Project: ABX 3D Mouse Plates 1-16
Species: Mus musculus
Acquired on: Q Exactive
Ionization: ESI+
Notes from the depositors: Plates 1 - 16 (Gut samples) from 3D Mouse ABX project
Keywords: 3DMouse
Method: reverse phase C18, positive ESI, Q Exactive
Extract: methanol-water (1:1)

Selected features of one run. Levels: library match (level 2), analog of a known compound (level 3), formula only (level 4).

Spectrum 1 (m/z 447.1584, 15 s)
447.1585 <100> [C16H28N2NaO11+ (precursor)]  429.1479 <12> [C16H26N2NaO10+ (loss of H2O)]  346.1109 <18> [C12H21NNaO9+]  327.1149 <1>  286.0902 <2> [C10H17NNaO7+]
244.0791 <14> [C8H15NNaO6+]  226.0687 <24> [C8H13NNaO5+]  208.0576 <1> [C8H11NNaO4+]  148.0369 <1> [C6H7NNaO2+]  143.0313 <2> [C4H8NaO4+]
Annotation: Ion C16H28N2NaO11+, likely [M+Na]+ of C16H28N2O11; structure open. Confidence 0.95.
Possible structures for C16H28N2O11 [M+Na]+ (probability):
0.48 NAGOS-2, CC(=O)NC1C(O)OC(CO)C(OC2OC(CO)C(O)C(O)C2NC(C)=O)C1O
0.10 CC(=O)NC1C(O)OC(COC2OC(CO)C(O)C(O)C2NC(C)=O)C(O)C1O
0.06 GlcpNAc-(1->3)-GalpNAc, CC(=O)NC1C(OC2C(O)C(CO)OC(O)C2NC(C)=O)OC(CO)C(O)C1O
0.06 N-Acetylgalactosaminyl-1-4-N-acetylglucosamine, CC(=O)NC(C=O)C(O)C(OC1OC(CO)C(O)C(O)C1NC(C)=O)C(O)CO
0.05 CC(=O)NC1C(O)OC(CO)C(OC2C(CO)OC(O)C(NC(C)=O)C2O)C1O
0.25 something else

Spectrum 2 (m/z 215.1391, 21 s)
215.1393 <24> [C10H19N2O3+ (precursor)]  172.9526 <5>  116.9855 <4>  116.0706 <100> [C5H10NO2+ (loss of C5H9NO)]  86.0965 <17> [C5H12N+]
84.9598 <9>  84.0810 <12> [C5H10N+]  74.0603 <4> [C3H8NO+]  72.0811 <65> [C4H10N+]  70.0654 <90> [C4H8N+]
Annotation: Level 3: C10H18N2O3 | [M+H]+ | Valylproline or isomer | CC(C)C(N)C(=O)N1CCCC1C(=O)O

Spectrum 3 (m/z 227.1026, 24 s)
227.1025 <40> [C10H15N2O4+ (precursor)]  209.1282 <25>  181.0962 <19> [C9H13N2O2+ (loss of CH2O2)]  116.0706 <100> [C5H10NO2+]  110.0712 <48>
86.0964 <21> [C5H12N+]  84.0809 <97> [C5H10N+]  84.0445 <62> [C4H6NO+]  83.0605 <36> [C4H7N2+]  70.0654 <68> [C4H8N+]
Annotation: Ion C10H15N2O4+, likely [M+H]+ of C10H14N2O4; structure open. Likely class: Carboxylic acids and derivatives. Confidence 0.91.

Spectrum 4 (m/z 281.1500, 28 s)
281.1494 <13> [C14H21N2O4+ (precursor)]  182.0812 <15> [C9H12NO3+ (loss of C5H9NO)]  165.0547 <7> [C9H9O3+]  136.0757 <32> [C8H10NO+]  123.0791 <6>
120.0808 <41>  84.0807 <6>  72.0811 <100> [C4H10N+]  70.0655 <5>  55.0547 <5> [C4H7+]
Annotation: C14H20N2O4, [M+H]+: Val-Tyr or an isomer (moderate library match). CC(C)C(N)C(=O)NC(Cc1ccc(O)cc1)C(=O)O

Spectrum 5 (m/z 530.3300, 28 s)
530.3300 <39> [C23H44N7O7+ (precursor)]  317.2195 <40>  214.1184 <58> [C9H16N3O3+]  204.1342 <47> [C8H18N3O3+]  186.1236 <100> [C8H16N3O2+]
147.1126 <15> [C6H15N2O2+]  129.1023 <39> [C6H13N2O+]  86.0965 <62> [C5H12N+]  84.0810 <30> [C5H10N+]  72.0811 <44> [C4H10N+]
Annotation: Ion C23H44N7O7+, likely [M+H]+ of C23H43N7O7; structure open. Confidence 0.98.

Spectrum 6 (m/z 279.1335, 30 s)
279.1336 <13> [C14H19N2O4+ (precursor)]  262.1070 <3> [C14H16NO4+ (loss of NH3)]  147.0441 <4> [C9H7O2+]  137.0797 <4>  136.0757 <97> [C8H10NO+ tyrosine immonium]
119.0492 <7> [C8H7O+]  116.0706 <100> [C5H10NO2+ (*N1CCCC1C(=O)O)]  114.0549 <5> [C5H8NO2+ (*N1CCCC1C(=O)O)]  91.0541 <5> [C7H7+ benzyl/tropylium]  70.0654 <33> [C4H8N+ pyrrolinium (proline/pyrrolidine immonium)]
Annotation: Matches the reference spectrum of tyrosyl-proline. Formula C14H18N2O4, ion [M+H]+, structure NC(Cc1ccc(O)cc1)C(=O)N1CCCC1C(=O)O.

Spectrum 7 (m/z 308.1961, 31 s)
308.1962 <100> [C16H26N3O3+ (precursor)]  266.1864 <10> [C14H24N3O2+ (loss of C2H2O)]  264.2061 <14> [C15H26N3O+ (loss of CO2)]  221.1642 <8> [C13H21N2O+ (loss of C3H5NO2)]  220.1812 <4> [C13H22N3+ (loss of C3H4O3)]
137.1073 <21> [C8H13N2+]  130.0860 <4> [C6H12NO2+]  86.0965 <9> [C5H12N+]  84.0810 <11> [C5H10N+]  72.0809 <5> [C4H10N+]
Annotation: Ion formula C16H26N3O3+; adduct and structure open. Confidence 0.99.

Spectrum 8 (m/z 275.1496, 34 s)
275.1498 <100> [C14H19N4O2+ (precursor)]  259.1438 <11>  257.1400 <79> [C14H17N4O+ (loss of H2O)]  215.1182 <51> [C13H15N2O+ (loss of CH4N2O)]  130.0867 <11> [C6H12NO2+]
127.0980 <32> [C5H11N4+]  110.0714 <51> [C5H8N3+]  86.0965 <22> [C5H12N+]  84.0808 <23> [C5H10N+]  70.0655 <11> [C4H8N+]
Annotation: Ion formula C14H19N4O2+; adduct and structure open. Confidence 0.97.

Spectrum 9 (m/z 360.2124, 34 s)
261.1445 <12> [C11H21N2O5+ (loss of C5H9NO)]  213.1592 <20> [C11H21N2O2+]  185.1648 <58> [C10H21N2O+]  148.0610 <12> [C5H10NO4+]  129.1021 <17> [C6H13N2O+]
110.0714 <14> [C5H8N3+]  86.0965 <100> [C5H12N+]  84.0810 <16> [C5H10N+]  72.0811 <70> [C4H10N+]  70.0655 <10> [C4H8N+]
Annotation: Ion C16H30N3O6+, likely [M+H]+ of C16H29N3O6; structure open. Confidence 0.95.
Possible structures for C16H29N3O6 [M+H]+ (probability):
0.48 Ile-Val-Glu, CCC(C)C(N)C(=O)NC(C(=O)NC(CCC(=O)O)C(=O)O)C(C)C
0.06 Leu-Val-Glu, CC(C)CC(N)C(=O)NC(C(=O)NC(CCC(=O)O)C(=O)O)C(C)C
0.04 Val-Ile-Glu, CCC(C)C(NC(=O)C(N)C(C)C)C(=O)NC(CCC(=O)O)C(=O)O
0.42 something else

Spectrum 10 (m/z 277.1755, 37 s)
277.1754 <30> [C12H25N2O5+ (precursor)]  259.1653 <4> [C12H23N2O4+ (loss of H2O)]  136.0758 <3>  118.0862 <100> [C5H12NO2+]  100.0756 <83> [C5H10NO+]
88.0758 <4> [C4H10NO+]  86.0966 <8> [C5H12N+]  84.0810 <8> [C5H10N+]  82.0654 <4>  70.0653 <3>
Annotation: Ion C12H25N2O5+, likely [M+H]+ of C12H24N2O5; structure open. Confidence 1.00.

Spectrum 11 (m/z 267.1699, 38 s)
267.1696 <50> [C14H23N2O3+ (precursor)]  250.1434 <100> [C14H20NO3+ (loss of NH3)]  179.0703 <31> [C10H11O3+ (loss of C4H12N2)]  155.0420 <5>  137.0596 <74> [C8H9O2+]
136.0752 <3>  120.0810 <5> [C8H10N+]  84.0809 <4> [C5H10N+]  72.0810 <85> [C4H10N+]  70.0655 <3>
Annotation: Ion C14H23N2O3+, likely [M+H]+ of C14H22N2O3; structure open. Confidence 0.99.
Possible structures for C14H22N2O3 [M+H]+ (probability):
0.53 COc1cc(CCC(=O)NCCCCN)ccc1O
0.47 something else

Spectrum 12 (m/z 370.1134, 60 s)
308.7390 <3>  257.1696 <3>  208.0602 <30> [C10H10NO4+]  190.0492 <32> [C10H8NO3+]  162.0548 <100> [C9H8NO2+]
145.0491 <4>  85.0286 <15> [C4H5O2+]
Annotation: Ion C16H20NO9+, likely [M+H]+ of C16H19NO9; structure open. Confidence 0.98.
Possible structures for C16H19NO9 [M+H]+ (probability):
0.15 7-hydroxy-2-oxindole-3-acetic acid beta-glucoside, O=C(O)CC1C(=O)Nc2c(OC3OC(CO)C(O)C(O)C3O)cccc21
0.85 something else

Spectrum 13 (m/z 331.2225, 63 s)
331.2228 <72> [C16H31N2O5+ (precursor)]  268.1914 <25> [C15H26NO3+ (loss of CH5NO2)]  130.0864 <76> [C6H12NO2+]  107.9215 <5>  100.9341 <5>
86.0965 <23> [C5H12N+]  84.0809 <100> [C5H10N+]
Annotation: Ion C16H31N2O5+, likely [M+H]+ of C16H30N2O5; structure open. Confidence 0.97.
Possible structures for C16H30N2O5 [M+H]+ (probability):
0.12 NC(CCCCNC(=O)CCCCCCCCC(=O)O)C(=O)O (in silico)
0.07 NCCCCC(NC(=O)CCCCCCCCC(=O)O)C(=O)O (in silico)
0.81 something else

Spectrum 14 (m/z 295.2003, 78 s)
295.2009 <44> [C16H27N2O3+ (precursor)]  278.1751 <27> [C16H24NO3+ (loss of NH3)]  206.1177 <100> [C12H16NO2+ (loss of C4H11NO)]  166.0862 <24> [C9H12NO2+]  136.0757 <45> [C8H10NO+]
120.0806 <56> [C8H10N+]  107.0493 <17> [C7H7O+]  86.0966 <38> [C5H12N+]  84.0809 <9> [C5H10N+]  84.0444 <15> [C4H6NO+]
Annotation: Formula only (level 4): C16H26N2O3, [M+H]+.

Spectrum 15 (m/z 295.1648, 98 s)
295.1658 <3> [C15H23N2O4+ (precursor)]  206.1178 <15>  136.0758 <100> [C8H10NO+]  120.0812 <4>  120.0440 <3> [C7H6NO+]
119.0495 <3> [C8H7O+]  107.0490 <3>  86.0966 <13> [C5H12N+]
Annotation: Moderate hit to H-Tyr-Ile-OH, CCC(C)C(NC(=O)C(N)Cc1ccc(O)cc1)C(=O)O; C15H22N2O4 as [M+H]+. The formula is firmer than the structure. Alternative with the same formula: H-Tyr-Leu-OH (CC(C)CC(NC(=O)C(N)Cc1ccc(O)cc1)C(=O)O).

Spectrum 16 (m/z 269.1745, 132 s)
269.1740 <100> [C15H25O4+ (precursor)]  251.1644 <39> [C15H23O3+ (loss of H2O)]  233.1535 <67> [C15H21O2+ (loss of 2 H2O)]  191.1430 <38> [C13H19O+ (loss of C2H6O3)]  179.1069 <45> [C11H15O2+ (loss of C4H10O2)]
151.1120 <38> [C10H15O+]  135.0804 <47> [C9H11O+]  133.1012 <37> [C10H13+]  107.0854 <42> [C8H11+]  81.0701 <37> [C6H9+]
Annotation: Precursor ion composition C15H25O4+; no structure assigned.

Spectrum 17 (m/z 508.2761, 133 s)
436.9355 <5>  213.1602 <9> [C11H21N2O2+]  185.1648 <55> [C10H21N2O+]  182.0811 <23> [C9H12NO3+]  165.0548 <7> [C9H9O3+]
136.0762 <11> [C8H10NO+]  86.0964 <100> [C5H12N+]  84.0814 <5> [C5H10N+]  72.0810 <32> [C4H10N+]  70.0654 <12> [C4H8N+]
Annotation: Ion C24H38N5O7+, likely [M+H]+ of C24H37N5O7; structure open. Confidence 0.98.
Possible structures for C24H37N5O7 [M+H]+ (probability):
0.20 CCC(C)C(N)C(=O)NC(C(=O)NCC(=O)NCC(=O)NC(Cc1ccc(O)cc1)C(=O)O)C(C)C (in silico)
0.80 something else

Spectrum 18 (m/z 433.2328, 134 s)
433.2314 <76> [C23H33N2O6+ (precursor)]  415.2202 <8>  398.1959 <18> [C23H28NO5+ (loss of H2O + NH3)]  285.1126 <9> [C17H17O4+]  191.0697 <9> [C11H11O3+]
149.0599 <70> [C9H9O2+]  110.0713 <8>  86.0966 <29> [C5H12N+]  72.0810 <100> [C4H10N+]  70.0654 <67> [C4H8N+]
Annotation: Ion formula C23H33N2O6+; adduct and structure open. Confidence 0.99.

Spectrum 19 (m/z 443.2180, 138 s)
443.2209 <5> [C24H31N2O6+ (precursor)]  267.1708 <24> [C14H23N2O3+]  250.1447 <6> [C14H20NO3+]  178.0577 <5>  177.0547 <100> [C10H9O3+]
145.0288 <27> [C9H5O2+]  137.0599 <6> [C8H9O2+]  86.0967 <21> [C5H12N+]  72.0810 <19> [C4H10N+]  70.0654 <12> [C4H8N+]
Annotation: Ion formula C24H31N2O6+; adduct and structure open. Likely class: Cinnamic acids and derivatives. Confidence 0.95.

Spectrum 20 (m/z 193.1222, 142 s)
193.1223 <16> [C12H17O2+ (precursor)]  175.1117 <8> [C12H15O+ (loss of H2O)]  147.1168 <12> [C11H15+ (loss of CH2O2)]  147.0636 <5>  146.0600 <13>
135.0441 <11> [C8H7O2+ (loss of C4H10)]  133.1012 <100> [C10H13+ (loss of C2H4O2)]  131.0856 <9> [C10H11+ (loss of C2H6O2)]  105.0698 <9> [C8H9+ (loss of C4H8O2)]  91.0542 <11> [C7H7+]
Annotation: Ion formula C12H17O2+; adduct and structure open. Confidence 1.00.
Possible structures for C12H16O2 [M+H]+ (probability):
0.11 CC(=O)OC1CC2CC1C1CC=CC21
0.06 C=C(C)C1C=CC2(C)OC(=O)CC2C1
0.83 something else

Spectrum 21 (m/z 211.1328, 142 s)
211.1327 <33> [C12H19O3+ (precursor)]  193.1223 <32> [C12H17O2+ (loss of H2O)]  155.0705 <19> [C8H11O3+ (*CC1C(=O)CCC1CC(=O)O)]  151.1120 <57> [C10H15O+ (*C1CCC(=O)C1CC=CCC)]  147.1170 <30> [C11H15+ (loss of CH2O2 + H2O)]
133.1012 <100> [C10H13+ (loss of C2H6O3)]  105.0699 <15> [C8H9+]  93.0699 <15> [C7H9+]  91.0542 <18> [C7H7+]  69.0701 <13> [C5H9+ (*CC=CCC)]
Annotation: Level 2: Jasmonic acid | C12H18O3 | [M+H]+ | CCC=CCC1C(=O)CCC1CC(=O)O

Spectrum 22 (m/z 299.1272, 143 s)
299.1274 <88> [C18H19O4+ (precursor)]  189.0910 <7> [C12H13O2+]  175.0754 <47> [C11H11O2+]  163.0752 <14> [C10H11O2+]  151.0755 <9> [C9H11O2+]
149.0598 <30> [C9H9O2+]  137.0597 <12> [C8H9O2+]  133.0646 <6> [C9H9O+]  125.0598 <4> [C7H9O2+]  123.0440 <100> [C7H7O2+]
Annotation: Ion formula C18H19O4+; adduct and structure open. Confidence 1.00.

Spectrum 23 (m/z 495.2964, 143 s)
495.2966 <100> [C28H39N4O4+ (precursor)]  478.2702 <10> [C28H36N3O4+ (loss of NH3)]  466.2701 <26> [C27H36N3O4+ (loss of CH3N)]  452.2542 <12> [C26H34N3O4+ (loss of C2H5N)]  225.0911 <12> [C15H13O2+]
155.1179 <24> [C8H15N2O+]  112.1121 <33> [C7H14N+]  100.0757 <25> [C5H10NO+]  98.0965 <9> [C6H12N+]  84.0809 <18> [C5H10N+]
Annotation: Ion C28H39N4O4+, likely [M+H]+ of C28H38N4O4; structure open. Confidence 0.98.
Possible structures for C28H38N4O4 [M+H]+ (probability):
0.18 O=C1CC2NCCCNCCCCN(CCCN1)C(=O)CCc1ccc(O)c(c1)Oc1ccc2cc1 (in silico)
0.82 something else

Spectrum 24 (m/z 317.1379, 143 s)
299.1278 <32> [C18H19O4+ (loss of H2O)]  271.1071 <8>  175.0753 <64> [C11H11O2+]  163.0752 <17> [C10H11O2+]  151.0755 <6> [C9H11O2+]
149.0598 <27> [C9H9O2+]  137.0596 <12> [C8H9O2+]  123.0440 <100> [C7H7O2+]  86.0965 <6>  70.0654 <8>
Annotation: Ion formula C18H21O5+; adduct and structure open. Confidence 1.00.

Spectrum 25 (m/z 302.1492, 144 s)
285.1232 <37> [C16H17N2O3+ (loss of NH3)]  170.0599 <27> [C11H8NO+]  159.0918 <100> [C10H11N2+]  144.0808 <18> [C10H10N+]  132.0808 <22> [C9H10N+]
130.0651 <12>  116.0706 <22>  114.0552 <19>  86.0964 <8>  70.0655 <30>
Annotation: Formula C16H19N3O3, ion [M+H]+. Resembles trp-pro (NC(Cc1c[nH]c2ccccc12)C(=O)N1CCCC1C(=O)O) but not peak for peak; possibly an isomer.

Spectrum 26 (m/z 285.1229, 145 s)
285.1239 <40> [C16H17N2O3+ (precursor)]  188.0714 <6> [C11H10NO2+ (loss of C5H7NO)]  172.0757 <28> [C11H10NO+]  170.0604 <100> [C11H8NO+]  144.0810 <54> [C10H10N+]
130.0648 <35> [C9H8N+]  114.0550 <94> [C5H8NO2+]  86.0965 <22>  72.0810 <6> [C4H10N+]  70.0654 <84> [C4H8N+]
Annotation: Ion formula C16H17N2O3+; adduct and structure open. Confidence 0.99.

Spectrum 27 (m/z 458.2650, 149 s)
458.2650 <77> [C25H36N3O5+ (precursor)]  441.2377 <12> [C25H33N2O5+ (loss of NH3)]  222.1126 <96> [C12H16NO3+]  221.1289 <19> [C12H17N2O2+]  206.1177 <100> [C12H16NO2+]
205.1340 <15> [C12H17N2O+]  123.0439 <11> [C7H7O2+]  107.0491 <14> [C7H7O+]  86.0965 <13> [C5H12N+]  72.0810 <82> [C4H10N+]
Annotation: Ion C25H36N3O5+, likely [M+H]+ of C25H35N3O5; structure open. Confidence 0.99.
Possible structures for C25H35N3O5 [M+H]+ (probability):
0.10 NCCCCN(CCCNC(=O)CCc1ccc(O)cc1)C(=O)CCc1ccc(O)c(O)c1 (in silico)
0.06 NCCCCN(CCCNC(=O)CCc1ccc(O)c(O)c1)C(=O)CCc1ccc(O)cc1 (in silico)
0.84 something else

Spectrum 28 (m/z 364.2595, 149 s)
364.2597 <65> [C20H34N3O3+ (precursor)]  220.1340 <15> [C13H18NO2+]  206.1178 <10> [C12H16NO2+]  199.1808 <5> [C11H23N2O+]  128.1070 <100> [C7H14NO+]
127.1230 <15> [C7H15N2+]  86.0965 <13> [C5H12N+]  84.0809 <11> [C5H10N+]  72.0811 <55> [C4H10N+]  70.0654 <10> [C4H8N+]
Annotation: Tentative composition C20H34N3O3+. Confidence 0.81.

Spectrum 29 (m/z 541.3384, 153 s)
541.3381 <55> [C30H45N4O5+ (precursor)]  377.2546 <11> [C20H33N4O3+]  248.1279 <21> [C14H18NO3+]  247.1442 <7> [C14H19N2O2+]  191.0704 <100> [C11H11O3+]
151.0752 <10> [C9H11O2+]  129.1385 <23> [C7H17N2+]  112.1121 <30> [C7H14N+]  98.0963 <9> [C6H12N+]  84.0808 <7> [C5H10N+]
Annotation: Ion C30H45N4O5+, likely [M+H]+ of C30H44N4O5; structure open. Confidence 0.90.

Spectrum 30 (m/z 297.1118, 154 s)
297.1118 <100> [C18H17O4+ (precursor)]  279.1013 <60> [C18H15O3+ (loss of H2O)]  237.0906 <9> [C16H13O2+ (loss of C2H4O2)]  187.0757 <31> [C12H11O2+]  161.0596 <15> [C10H9O2+]
149.0600 <35> [C9H9O2+]  145.0650 <15> [C10H9O+]  123.0441 <70> [C7H7O2+]  100.0757 <15>  86.0965 <6>
Annotation: Ion formula C18H17O4+; adduct and structure open. Confidence 1.00.

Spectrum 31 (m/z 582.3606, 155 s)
364.2340 <9>  346.2211 <12>  251.1504 <42> [C12H19N4O2+]  223.1555 <79> [C11H19N4O+]  178.1339 <27> [C10H16N3+]
157.0971 <8> [C7H13N2O2+]  110.0713 <100> [C5H8N3+]  86.0966 <55> [C5H12N+]  72.0807 <10> [C4H10N+]  70.0654 <25> [C4H8N+]
Annotation: Ion C27H48N7O7+, likely [M+H]+ of C27H47N7O7; structure open. Confidence 0.95.

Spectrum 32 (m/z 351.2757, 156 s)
351.2766 <100> [C19H35N4O2+ (precursor)]  277.1895 <9>  206.1172 <41> [C12H16NO2+]  136.0752 <8> [C8H10NO+]  129.1386 <70> [C7H17N2+]
112.1122 <94> [C7H14N+]  86.0966 <31>  84.0809 <25> [C5H10N+]  72.0811 <19> [C4H10N+]  70.0655 <7>
Annotation: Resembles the [M+H-H2O]+ spectrum of FA 8:2;O amide of spermine (m/z 323.2805); the precursor differs by +CO. Ion formula C19H35N4O2+. The scaffold is a hypothesis.

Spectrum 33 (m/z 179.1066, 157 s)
179.1066 <20> [C11H15O2+ (precursor)]  161.0960 <12> [C11H13O+ (loss of H2O)]  137.0960 <11> [C9H13O+ (loss of C2H2O)]  133.1012 <27> [C10H13+ (loss of CH2O2)]  120.0888 <4>
119.0855 <100> [C9H11+ (loss of C2H4O2)]  119.0491 <7>  117.0701 <4> [C9H9+ (loss of C2H6O2)]  105.0699 <6> [C8H9+ (loss of C3H6O2)]  91.0542 <22> [C7H7+ (loss of C4H8O2)]
Annotation: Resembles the [M+H-H2O]+ spectrum of 3-hydroxy-4,6-nonadienoic acid (CCC=CC=CC(O)CC(=O)O, m/z 153.0910); the precursor differs by +C2H2. Ion formula C11H15O2+. Probably C2H2 more (two carbons and a double bond); the site is not known. The scaffold is a hypothesis.

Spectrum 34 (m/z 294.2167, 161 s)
294.2170 <26> [C16H28N3O2+ (precursor)]  277.1909 <27> [C16H25N2O2+ (loss of NH3)]  223.1440 <10> [C12H19N2O2+ (loss of C4H9N)]  207.1212 <6>  206.1176 <100> [C12H16NO2+ (loss of C4H12N2)]
149.0594 <4> [C9H9O2+]  107.0490 <15>  72.0811 <61> [C4H10N+]
Annotation: Level 3: related to the [M+H]+ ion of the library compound, NCCCCNCCCNC(=O)C=Cc1ccccc1, with +H2O (+18.0106 Da). Ion formula C16H28N3O2+. Suggests water added: a hydrated form, or a less dehydrated ion of the same compound. The formula is firmer than the structure.

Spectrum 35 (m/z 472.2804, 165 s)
472.2804 <79> [C26H38N3O5+ (precursor)]  455.2544 <10> [C26H35N2O5+ (loss of NH3)]  236.1281 <100> [C13H18NO3+]  235.1439 <19> [C13H19N2O2+]  206.1176 <92> [C12H16NO2+]
205.1336 <14> [C12H17N2O+]  179.0701 <9> [C10H11O3+]  137.0597 <24> [C8H9O2+]  107.0490 <13> [C7H7O+]  72.0810 <93> [C4H10N+]
Annotation: Ion C26H38N3O5+, likely [M+H]+ of C26H37N3O5; structure open. Likely class: Phenols. Confidence 0.94.
Possible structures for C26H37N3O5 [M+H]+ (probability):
0.12 COc1cc(CCC(=O)NCCCN(CCCCN)C(=O)CCc2ccc(O)cc2)ccc1O (in silico)
0.05 COc1cc(CCC(=O)N(CCCCN)CCCNC(=O)CCc2ccc(O)cc2)ccc1O (in silico)
0.83 something else

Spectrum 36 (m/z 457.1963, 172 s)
439.1873 <29> [C24H27N2O6+ (loss of H2O)]  422.1584 <10> [C24H24NO6+ (loss of H2O + NH3)]  323.0916 <20> [C19H15O5+]  259.0963 <11> [C15H15O4+]  246.0771 <21> [C13H12NO4+]
201.0541 <24> [C12H9O3+]  86.0966 <100> [C5H12N+]  84.0810 <17> [C5H10N+]  72.0811 <71> [C4H10N+]  70.0656 <46> [C4H8N+]
Annotation: Level 4: C24H28N2O7 | [M+H]+.

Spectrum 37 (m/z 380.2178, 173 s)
221.1290 <24> [C12H17N2O2+]  215.1384 <18> [C10H19N2O3+]  187.1440 <100> [C9H19N2O2+]  166.0863 <9> [C9H12NO2+]  120.0808 <24> [C8H10N+]
101.0711 <19> [C4H9N2O+]  86.0965 <48> [C5H12N+]  74.0602 <6> [C3H8NO+]  72.0810 <17> [C4H10N+]  70.0655 <17> [C4H8N+]
Annotation: Ion C19H30N3O5+, likely [M+H]+ of C19H29N3O5; structure open. Likely class: Polypeptides. Confidence 0.97.
Possible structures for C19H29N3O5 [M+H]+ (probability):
0.44 Thr-Ile-Phe, CCC(C)C(NC(=O)C(N)C(C)O)C(=O)NC(Cc1ccccc1)C(=O)O
0.07 Thr-Leu-Phe, CC(C)CC(NC(=O)C(N)C(C)O)C(=O)NC(Cc1ccccc1)C(=O)O
0.49 something else

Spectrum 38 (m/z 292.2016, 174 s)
292.2022 <35> [C16H26N3O2+ (precursor)]  275.1754 <25> [C16H23N2O2+ (loss of NH3)]  221.1288 <4> [C12H17N2O2+ (loss of C4H9N)]  204.1018 <100> [C12H14NO2+ (loss of C4H12N2)]  147.0441 <41> [C9H7O2+]
129.1390 <3>  72.0810 <50> [C4H10N+]
Annotation: Ion formula C16H26N3O2+; adduct and structure open. Confidence 1.00.
